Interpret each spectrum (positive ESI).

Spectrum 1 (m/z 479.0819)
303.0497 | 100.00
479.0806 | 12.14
Ion formula C21H19O13+; adduct and structure open. Likely class: Flavonoids. Estimated probability 0.99.
Peak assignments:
- 303.0497 C15H11O7+ (C6H8O6 lost)
- 479.0806 precursor
Ranked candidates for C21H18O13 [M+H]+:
- Quercetin-3-O-glucuronide, O=C(O)C1OC(Oc2c(-c3ccc(O)c(O)c3)oc3cc(O)cc(O)c3c2=O)C(O)C(O)C1O: 0.16
- Quercetin 7-glucuronide, O=C(O)C1OC(Oc2cc(O)c3c(=O)c(O)c(-c4ccc(O)c(O)c4)oc3c2)C(O)C(O)C1O: 0.07
- quercetin-3'-glucuronide, O=C(O)C1OC(Oc2cc(-c3oc4cc(O)cc(O)c4c(=O)c3O)ccc2O)C(O)C(O)C1O: 0.05
- Quercetin-4'-glucuronide, O=C(O)C1OC(Oc2ccc(-c3oc4cc(O)cc(O)c4c(=O)c3O)cc2O)C(O)C(O)C1O: 0.04
- none of these: 0.68

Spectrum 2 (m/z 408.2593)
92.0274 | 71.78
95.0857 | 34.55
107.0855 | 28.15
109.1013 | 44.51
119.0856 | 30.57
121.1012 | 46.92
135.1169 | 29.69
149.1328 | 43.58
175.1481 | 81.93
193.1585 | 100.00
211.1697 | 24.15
Ion C19H38NO8+, likely [M+NH4]+ of C19H34O8; structure open. Estimated probability 0.95.
Peak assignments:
- 95.0857 C7H11+
- 107.0855 C8H11+
- 109.1013 C8H13+
- 119.0856 C9H11+
- 121.1012 C9H13+
- 135.1169 C10H15+
- 149.1328 C11H17+
- 175.1481 C13H19+
- 193.1585 C13H21O+
- 211.1697 C13H23O2+ (C6H15NO6 lost)

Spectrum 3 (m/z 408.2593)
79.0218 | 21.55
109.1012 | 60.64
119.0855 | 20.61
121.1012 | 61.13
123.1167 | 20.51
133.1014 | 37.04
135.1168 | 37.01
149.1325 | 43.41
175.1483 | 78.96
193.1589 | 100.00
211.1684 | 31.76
Ion C19H38NO8+, likely [M+NH4]+ of C19H34O8; structure open. Estimated probability 0.96.
Peak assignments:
- 109.1012 C8H13+
- 119.0855 C9H11+
- 121.1012 C9H13+
- 123.1167 C9H15+
- 133.1014 C10H13+
- 135.1168 C10H15+
- 149.1325 C11H17+
- 175.1483 C13H19+
- 193.1589 C13H21O+
- 211.1684 C13H23O2+ (C6H15NO6 lost)
